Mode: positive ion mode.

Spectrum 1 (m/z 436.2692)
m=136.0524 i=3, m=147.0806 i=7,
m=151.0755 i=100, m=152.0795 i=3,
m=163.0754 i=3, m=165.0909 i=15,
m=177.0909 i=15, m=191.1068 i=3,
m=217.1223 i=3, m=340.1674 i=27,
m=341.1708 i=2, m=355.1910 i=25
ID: [M+NH4]+, C24H34O6, COCC(Cc1ccc(OC)c(OC)c1)C(COC)Cc1ccc(OC)c(OC)c1, 4-[(2R,3R)-3-[(3,4-dimethoxyphenyl)methyl]-4-methoxy-2-(methoxymethyl)butyl]-1,2-dimethoxybenzene [level 2]. RT 10.3 min.
Annotated peaks: 147.0806: C10H11O+; 151.0755: C9H11O2+; 163.0754: C10H11O2+; 165.0909: C10H13O2+; 177.0909: C11H13O2+; 191.1068: C12H15O2+; 217.1223: C14H17O2+; 340.1674: C21H24O4+•; 355.1910: C22H27O4+ loss of C2H11NO2

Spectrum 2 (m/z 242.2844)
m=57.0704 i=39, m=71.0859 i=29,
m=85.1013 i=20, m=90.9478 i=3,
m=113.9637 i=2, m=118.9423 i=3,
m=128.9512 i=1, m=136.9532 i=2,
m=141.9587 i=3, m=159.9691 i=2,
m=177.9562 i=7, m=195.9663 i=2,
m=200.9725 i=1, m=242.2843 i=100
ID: The ion is C16H36N+. RT 11.0 min.
Annotated peaks: 57.0704: C4H9+; 71.0859: C5H11+; 85.1013: C6H13+; 242.2843: C16H36N+ precursor

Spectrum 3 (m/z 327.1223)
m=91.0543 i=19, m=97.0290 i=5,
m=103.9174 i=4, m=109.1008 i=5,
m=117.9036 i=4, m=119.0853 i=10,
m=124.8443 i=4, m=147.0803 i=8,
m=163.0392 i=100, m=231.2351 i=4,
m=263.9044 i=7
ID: [M+H]+ of 7-[(E)-3-methyl-4-(4-methyl-5-oxo-2H-furan-2-yl)but-2-enoxy]chromen-2-one (C19H18O5); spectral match. CC(=CCOc1ccc2ccc(=O)oc2c1)CC1C=C(C)C(=O)O1. RT 8.1 min.
Annotated peaks: 91.0543: C7H7+; 97.0290: C5H5O2+; 109.1008: C8H13+; 119.0853: C9H11+; 147.0803: C10H11O+; 163.0392: C9H7O3+

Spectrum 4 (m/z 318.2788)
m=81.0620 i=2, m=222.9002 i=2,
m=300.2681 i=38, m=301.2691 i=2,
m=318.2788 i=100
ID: The ion is C21H36NO+. RT 8.2 min.
Annotated peaks: 300.2681: C21H34N+ loss of H2O; 318.2788: C21H36NO+ precursor

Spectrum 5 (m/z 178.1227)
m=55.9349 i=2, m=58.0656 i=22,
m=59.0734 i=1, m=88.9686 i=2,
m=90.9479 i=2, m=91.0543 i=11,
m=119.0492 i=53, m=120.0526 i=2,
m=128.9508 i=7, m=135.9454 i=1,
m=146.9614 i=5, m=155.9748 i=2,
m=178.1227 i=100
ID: The ion is C11H16NO+. RT 10.2 min.
Annotated peaks: 58.0656: C3H8N+; 91.0543: C7H7+ loss of C4H9NO; 119.0492: C8H7O+ loss of C3H9N; 178.1227: C11H16NO+ precursor
Chance of each structure for C11H16NO [M]+: (3-formylphenyl)methyl-trimethylazanium, C[N+](C)(C)Cc1cccc(C=O)c1: 34%; (2-formylphenyl)methyl-trimethylazanium, C[N+](C)(C)Cc1ccccc1C=O: 27%; trimethyl(phenacyl)azanium, C[N+](C)(C)CC(=O)c1ccccc1: 16%; (4-formylphenyl)methyl-trimethylazanium, C[N+](C)(C)Cc1ccc(C=O)cc1: 4%; not listed: 19%

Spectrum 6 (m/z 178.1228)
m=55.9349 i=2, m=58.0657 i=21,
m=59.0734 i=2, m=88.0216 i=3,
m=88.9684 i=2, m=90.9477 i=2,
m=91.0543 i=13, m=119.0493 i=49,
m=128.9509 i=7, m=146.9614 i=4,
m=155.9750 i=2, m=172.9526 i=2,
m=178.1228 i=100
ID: The ion is C11H16NO+. RT 9.5 min.
Annotated peaks: 58.0657: C3H8N+; 91.0543: C7H7+ loss of C4H9NO; 119.0493: C8H7O+ loss of C3H9N; 178.1228: C11H16NO+ precursor
Chance of each structure for C11H16NO [M]+: (3-formylphenyl)methyl-trimethylazanium, C[N+](C)(C)Cc1cccc(C=O)c1: 34%; (2-formylphenyl)methyl-trimethylazanium, C[N+](C)(C)Cc1ccccc1C=O: 27%; trimethyl(phenacyl)azanium, C[N+](C)(C)CC(=O)c1ccccc1: 16%; (4-formylphenyl)methyl-trimethylazanium, C[N+](C)(C)Cc1ccc(C=O)cc1: 4%; not listed: 19%

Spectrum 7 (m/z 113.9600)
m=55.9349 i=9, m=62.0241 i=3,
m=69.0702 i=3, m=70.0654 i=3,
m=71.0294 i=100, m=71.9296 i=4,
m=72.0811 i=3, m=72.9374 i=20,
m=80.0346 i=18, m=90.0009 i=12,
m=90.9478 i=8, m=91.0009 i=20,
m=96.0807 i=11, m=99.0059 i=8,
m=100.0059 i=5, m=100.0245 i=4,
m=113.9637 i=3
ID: Not annotated. RT 8.9 min.

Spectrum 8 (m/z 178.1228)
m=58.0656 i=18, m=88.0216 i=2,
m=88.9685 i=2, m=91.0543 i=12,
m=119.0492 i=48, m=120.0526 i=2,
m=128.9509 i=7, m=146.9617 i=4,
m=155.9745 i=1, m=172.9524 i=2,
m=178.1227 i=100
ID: The ion is C11H16NO+. RT 9.1 min.
Annotated peaks: 58.0656: C3H8N+; 91.0543: C7H7+ loss of C4H9NO; 119.0492: C8H7O+ loss of C3H9N; 178.1227: C11H16NO+ precursor
Chance of each structure for C11H16NO [M]+: (3-formylphenyl)methyl-trimethylazanium, C[N+](C)(C)Cc1cccc(C=O)c1: 34%; (2-formylphenyl)methyl-trimethylazanium, C[N+](C)(C)Cc1ccccc1C=O: 27%; trimethyl(phenacyl)azanium, C[N+](C)(C)CC(=O)c1ccccc1: 16%; (4-formylphenyl)methyl-trimethylazanium, C[N+](C)(C)Cc1ccc(C=O)cc1: 4%; not listed: 19%

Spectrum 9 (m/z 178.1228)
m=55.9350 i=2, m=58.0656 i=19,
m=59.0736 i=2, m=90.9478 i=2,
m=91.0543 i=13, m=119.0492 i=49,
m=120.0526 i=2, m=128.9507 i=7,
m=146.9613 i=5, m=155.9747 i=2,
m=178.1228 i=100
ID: The ion is C11H16NO+. RT 10.7 min.
Annotated peaks: 58.0656: C3H8N+; 91.0543: C7H7+ loss of C4H9NO; 119.0492: C8H7O+ loss of C3H9N; 178.1228: C11H16NO+ precursor
Chance of each structure for C11H16NO [M]+: (3-formylphenyl)methyl-trimethylazanium, C[N+](C)(C)Cc1cccc(C=O)c1: 34%; (2-formylphenyl)methyl-trimethylazanium, C[N+](C)(C)Cc1ccccc1C=O: 27%; trimethyl(phenacyl)azanium, C[N+](C)(C)CC(=O)c1ccccc1: 16%; (4-formylphenyl)methyl-trimethylazanium, C[N+](C)(C)Cc1ccc(C=O)cc1: 4%; not listed: 19%

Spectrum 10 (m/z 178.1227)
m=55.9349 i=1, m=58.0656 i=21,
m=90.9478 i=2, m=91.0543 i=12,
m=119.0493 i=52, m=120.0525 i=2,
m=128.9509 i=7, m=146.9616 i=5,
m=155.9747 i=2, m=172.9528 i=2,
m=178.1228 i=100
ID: The ion is C11H16NO+. RT 9.3 min.
Annotated peaks: 58.0656: C3H8N+; 91.0543: C7H7+ loss of C4H9NO; 119.0493: C8H7O+ loss of C3H9N; 178.1228: C11H16NO+ precursor
Chance of each structure for C11H16NO [M]+: (3-formylphenyl)methyl-trimethylazanium, C[N+](C)(C)Cc1cccc(C=O)c1: 34%; (2-formylphenyl)methyl-trimethylazanium, C[N+](C)(C)Cc1ccccc1C=O: 27%; trimethyl(phenacyl)azanium, C[N+](C)(C)CC(=O)c1ccccc1: 16%; (4-formylphenyl)methyl-trimethylazanium, C[N+](C)(C)Cc1ccc(C=O)cc1: 4%; not listed: 19%

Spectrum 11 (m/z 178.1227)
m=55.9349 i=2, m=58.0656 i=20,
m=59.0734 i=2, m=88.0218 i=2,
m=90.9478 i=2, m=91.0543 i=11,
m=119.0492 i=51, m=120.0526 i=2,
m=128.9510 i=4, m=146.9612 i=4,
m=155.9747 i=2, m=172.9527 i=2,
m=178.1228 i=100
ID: The ion is C11H16NO+. RT 8.8 min.
Annotated peaks: 58.0656: C3H8N+; 91.0543: C7H7+ loss of C4H9NO; 119.0492: C8H7O+ loss of C3H9N; 178.1228: C11H16NO+ precursor
Chance of each structure for C11H16NO [M]+: (3-formylphenyl)methyl-trimethylazanium, C[N+](C)(C)Cc1cccc(C=O)c1: 18%; (2-formylphenyl)methyl-trimethylazanium, C[N+](C)(C)Cc1ccccc1C=O: 18%; trimethyl(phenacyl)azanium, C[N+](C)(C)CC(=O)c1ccccc1: 16%; (4-formylphenyl)methyl-trimethylazanium, C[N+](C)(C)Cc1ccc(C=O)cc1: 4%; not listed: 44%

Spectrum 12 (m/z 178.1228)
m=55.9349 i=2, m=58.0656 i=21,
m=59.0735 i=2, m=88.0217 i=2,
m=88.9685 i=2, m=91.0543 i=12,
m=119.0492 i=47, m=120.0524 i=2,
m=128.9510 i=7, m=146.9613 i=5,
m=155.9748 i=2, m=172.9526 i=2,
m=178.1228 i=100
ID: The ion is C11H16NO+. RT 10.9 min.
Annotated peaks: 58.0656: C3H8N+; 91.0543: C7H7+ loss of C4H9NO; 119.0492: C8H7O+ loss of C3H9N; 178.1228: C11H16NO+ precursor
Chance of each structure for C11H16NO [M]+: (3-formylphenyl)methyl-trimethylazanium, C[N+](C)(C)Cc1cccc(C=O)c1: 34%; (2-formylphenyl)methyl-trimethylazanium, C[N+](C)(C)Cc1ccccc1C=O: 27%; trimethyl(phenacyl)azanium, C[N+](C)(C)CC(=O)c1ccccc1: 16%; (4-formylphenyl)methyl-trimethylazanium, C[N+](C)(C)Cc1ccc(C=O)cc1: 4%; not listed: 19%

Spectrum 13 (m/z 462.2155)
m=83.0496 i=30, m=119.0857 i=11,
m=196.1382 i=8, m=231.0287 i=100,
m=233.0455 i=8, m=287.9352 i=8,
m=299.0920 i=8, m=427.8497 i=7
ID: C24H32NO8+; most likely C24H28O8 as [M+NH4]+. No structure assigned. Class: Coumarins and derivatives. RT 8.9 min.
Annotated peaks: 83.0496: C5H7O+; 119.0857: C9H11+; 231.0287: C12H7O5+; 233.0455: C12H9O5+; 299.0920: C17H15O5+
Chance of each structure for C24H28O8 [M+NH4]+: CC=C(C)C(=O)OC(COc1c2occc2c(OC)c2ccc(=O)oc12)C(C)(C)OCC (in silico): 20%; not listed: 80%

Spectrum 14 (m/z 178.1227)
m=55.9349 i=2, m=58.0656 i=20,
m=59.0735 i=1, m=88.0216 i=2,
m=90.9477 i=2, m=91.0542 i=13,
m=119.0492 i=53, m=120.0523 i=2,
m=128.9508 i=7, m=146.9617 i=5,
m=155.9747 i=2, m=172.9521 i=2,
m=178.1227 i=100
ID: The ion is C11H16NO+. RT 10.0 min.
Annotated peaks: 58.0656: C3H8N+; 91.0542: C7H7+ loss of C4H9NO; 119.0492: C8H7O+ loss of C3H9N; 178.1227: C11H16NO+ precursor
Chance of each structure for C11H16NO [M]+: (3-formylphenyl)methyl-trimethylazanium, C[N+](C)(C)Cc1cccc(C=O)c1: 34%; (2-formylphenyl)methyl-trimethylazanium, C[N+](C)(C)Cc1ccccc1C=O: 27%; trimethyl(phenacyl)azanium, C[N+](C)(C)CC(=O)c1ccccc1: 16%; (4-formylphenyl)methyl-trimethylazanium, C[N+](C)(C)Cc1ccc(C=O)cc1: 4%; not listed: 19%

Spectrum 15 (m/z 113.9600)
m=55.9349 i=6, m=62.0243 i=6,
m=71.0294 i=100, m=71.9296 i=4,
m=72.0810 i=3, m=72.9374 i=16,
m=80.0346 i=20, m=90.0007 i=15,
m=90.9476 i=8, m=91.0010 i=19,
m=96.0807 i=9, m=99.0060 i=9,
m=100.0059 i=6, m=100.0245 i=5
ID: No confident match or formula. RT 10.1 min.

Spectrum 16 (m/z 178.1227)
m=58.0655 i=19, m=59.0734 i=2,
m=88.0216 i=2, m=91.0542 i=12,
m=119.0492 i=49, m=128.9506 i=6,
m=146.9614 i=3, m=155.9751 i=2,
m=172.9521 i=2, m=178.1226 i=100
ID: The ion is C11H16NO+. RT 8.4 min.
Annotated peaks: 58.0655: C3H8N+; 91.0542: C7H7+ loss of C4H9NO; 119.0492: C8H7O+ loss of C3H9N; 178.1226: C11H16NO+ precursor
Chance of each structure for C11H16NO [M]+: (3-formylphenyl)methyl-trimethylazanium, C[N+](C)(C)Cc1cccc(C=O)c1: 18%; (2-formylphenyl)methyl-trimethylazanium, C[N+](C)(C)Cc1ccccc1C=O: 18%; trimethyl(phenacyl)azanium, C[N+](C)(C)CC(=O)c1ccccc1: 16%; (4-formylphenyl)methyl-trimethylazanium, C[N+](C)(C)Cc1ccc(C=O)cc1: 4%; not listed: 44%

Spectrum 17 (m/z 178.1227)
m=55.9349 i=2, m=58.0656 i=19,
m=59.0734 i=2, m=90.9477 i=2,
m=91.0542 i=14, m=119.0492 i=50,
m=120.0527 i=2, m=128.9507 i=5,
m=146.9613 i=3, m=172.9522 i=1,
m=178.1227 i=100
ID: The ion is C11H16NO+. RT 8.3 min.
Annotated peaks: 58.0656: C3H8N+; 91.0542: C7H7+ loss of C4H9NO; 119.0492: C8H7O+ loss of C3H9N; 178.1227: C11H16NO+ precursor
Chance of each structure for C11H16NO [M]+: (3-formylphenyl)methyl-trimethylazanium, C[N+](C)(C)Cc1cccc(C=O)c1: 34%; (2-formylphenyl)methyl-trimethylazanium, C[N+](C)(C)Cc1ccccc1C=O: 27%; trimethyl(phenacyl)azanium, C[N+](C)(C)CC(=O)c1ccccc1: 16%; (4-formylphenyl)methyl-trimethylazanium, C[N+](C)(C)Cc1ccc(C=O)cc1: 4%; not listed: 19%

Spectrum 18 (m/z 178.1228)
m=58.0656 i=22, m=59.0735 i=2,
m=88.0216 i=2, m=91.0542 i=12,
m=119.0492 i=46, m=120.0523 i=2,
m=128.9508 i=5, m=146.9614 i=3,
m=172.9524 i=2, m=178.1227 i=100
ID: The ion is C11H16NO+. RT 8.1 min.
Annotated peaks: 58.0656: C3H8N+; 91.0542: C7H7+ loss of C4H9NO; 119.0492: C8H7O+ loss of C3H9N; 178.1227: C11H16NO+ precursor
Chance of each structure for C11H16NO [M]+: (3-formylphenyl)methyl-trimethylazanium, C[N+](C)(C)Cc1cccc(C=O)c1: 34%; (2-formylphenyl)methyl-trimethylazanium, C[N+](C)(C)Cc1ccccc1C=O: 27%; trimethyl(phenacyl)azanium, C[N+](C)(C)CC(=O)c1ccccc1: 16%; (4-formylphenyl)methyl-trimethylazanium, C[N+](C)(C)Cc1ccc(C=O)cc1: 4%; not listed: 19%

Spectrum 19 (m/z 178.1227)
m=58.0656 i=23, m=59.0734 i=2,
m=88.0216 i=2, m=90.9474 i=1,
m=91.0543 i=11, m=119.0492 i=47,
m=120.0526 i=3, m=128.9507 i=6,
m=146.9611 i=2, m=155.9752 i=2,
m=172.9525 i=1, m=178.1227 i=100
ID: The ion is C11H16NO+. RT 8.6 min.
Annotated peaks: 58.0656: C3H8N+; 91.0543: C7H7+ loss of C4H9NO; 119.0492: C8H7O+ loss of C3H9N; 178.1227: C11H16NO+ precursor
Chance of each structure for C11H16NO [M]+: (3-formylphenyl)methyl-trimethylazanium, C[N+](C)(C)Cc1cccc(C=O)c1: 34%; (2-formylphenyl)methyl-trimethylazanium, C[N+](C)(C)Cc1ccccc1C=O: 27%; trimethyl(phenacyl)azanium, C[N+](C)(C)CC(=O)c1ccccc1: 16%; (4-formylphenyl)methyl-trimethylazanium, C[N+](C)(C)Cc1ccc(C=O)cc1: 4%; not listed: 19%

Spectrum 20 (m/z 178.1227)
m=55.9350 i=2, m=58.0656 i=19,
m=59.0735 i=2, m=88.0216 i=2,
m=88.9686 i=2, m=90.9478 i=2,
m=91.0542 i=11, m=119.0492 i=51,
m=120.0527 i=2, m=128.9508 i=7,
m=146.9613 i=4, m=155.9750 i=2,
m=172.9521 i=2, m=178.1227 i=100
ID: The ion is C11H16NO+. RT 9.8 min.
Annotated peaks: 58.0656: C3H8N+; 91.0542: C7H7+ loss of C4H9NO; 119.0492: C8H7O+ loss of C3H9N; 178.1227: C11H16NO+ precursor
Chance of each structure for C11H16NO [M]+: (3-formylphenyl)methyl-trimethylazanium, C[N+](C)(C)Cc1cccc(C=O)c1: 34%; (2-formylphenyl)methyl-trimethylazanium, C[N+](C)(C)Cc1ccccc1C=O: 27%; trimethyl(phenacyl)azanium, C[N+](C)(C)CC(=O)c1ccccc1: 16%; (4-formylphenyl)methyl-trimethylazanium, C[N+](C)(C)Cc1ccc(C=O)cc1: 4%; not listed: 19%

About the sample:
Acquired on: Q-Exactive plus
Method: MS1 resolution 17K, TOP8
Run type: standard
Dose: concentration level 4
Material: NIH standard mixture
Title: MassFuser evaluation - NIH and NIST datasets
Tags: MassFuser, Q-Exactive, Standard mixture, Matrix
